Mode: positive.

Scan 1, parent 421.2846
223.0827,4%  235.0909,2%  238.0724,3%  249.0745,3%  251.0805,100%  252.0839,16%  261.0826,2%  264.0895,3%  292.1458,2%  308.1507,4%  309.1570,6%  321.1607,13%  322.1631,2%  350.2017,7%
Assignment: Ion C27H37N2O2+, likely [M+H]+ of C27H36N2O2; structure open. Estimated probability 0.98. RT 599 s.
Peak assignments: 321.1607 C20H21N2O2+; 309.1570 C19H21N2O2+; 251.0805 C15H11N2O2+
Chance of each structure for C27H36N2O2 [M+H]+: 1-(2-ethylhexylamino)-4-(pentylamino)anthracene-9,10-dione, CCCCCNc1ccc(NCC(CC)CCCC)c2c1C(=O)c1ccccc1C2=O 0.10; CCCCCCCCNc1ccc(NCCCCC)c2c1C(=O)c1ccccc1C2=O (in silico) 0.09; CCCCC(CC)CNc1ccc(NCCC(C)C)c2c1C(=O)c1ccccc1C2=O 0.09; none of these 0.72

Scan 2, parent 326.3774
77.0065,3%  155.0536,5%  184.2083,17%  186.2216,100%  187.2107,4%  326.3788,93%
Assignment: Ion formula C22H48N+; adduct and structure open. Estimated probability 1.00. RT 602 s.
Peak assignments: 326.3788 precursor; 186.2216 C12H28N+

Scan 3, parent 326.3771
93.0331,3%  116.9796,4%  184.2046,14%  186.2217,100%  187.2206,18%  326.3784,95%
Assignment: Ion formula C22H48N+; adduct and structure open. Estimated probability 1.00. RT 633 s.
Peak assignments: 326.3784 precursor; 186.2217 C12H28N+; 184.2046 C12H26N+

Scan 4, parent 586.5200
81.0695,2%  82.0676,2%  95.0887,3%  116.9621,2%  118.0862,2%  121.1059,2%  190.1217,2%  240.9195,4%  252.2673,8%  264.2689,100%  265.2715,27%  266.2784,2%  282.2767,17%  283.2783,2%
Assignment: Ion C38H68NO3+, likely [M+H]+ of C38H67NO3; structure open. Estimated probability 0.94. RT 651 s.
Peak assignments: 282.2767 C18H36NO+; 264.2689 C18H34N+; 252.2673 C17H34N+

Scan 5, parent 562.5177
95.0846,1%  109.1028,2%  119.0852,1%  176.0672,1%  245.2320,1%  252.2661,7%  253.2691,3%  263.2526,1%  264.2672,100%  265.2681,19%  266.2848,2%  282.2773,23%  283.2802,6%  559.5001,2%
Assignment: [M+H]+ of Cer 18:1;O2/18:2, C36H67NO3 (rule-based lipid annotation). RT 665 s.
Peak assignments: 282.2773 C18H36NO+; 264.2672 C18H34N+

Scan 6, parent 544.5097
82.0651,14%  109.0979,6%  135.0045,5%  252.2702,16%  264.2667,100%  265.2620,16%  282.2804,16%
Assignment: Cer 18:1;O2/18:2, C36H67NO3, [M+H-H2O]+; ceramide by its class-specific fragments. RT 665 s.
Peak assignments: 264.2667 C18H34N+; 82.0651 C5H8N+

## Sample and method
Organism or sample type: Mus musculus
Acquired on: maXis
Preparation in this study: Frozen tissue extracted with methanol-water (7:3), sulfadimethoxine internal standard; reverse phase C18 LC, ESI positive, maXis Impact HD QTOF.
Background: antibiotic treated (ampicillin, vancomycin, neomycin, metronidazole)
Material: jejunum
Extract: methanol-water (7:3)
Method: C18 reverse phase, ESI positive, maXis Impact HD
Treatment: vehicle gavage
Health: healthy
Data set: Antibiotic Mice All Tissue
Accession: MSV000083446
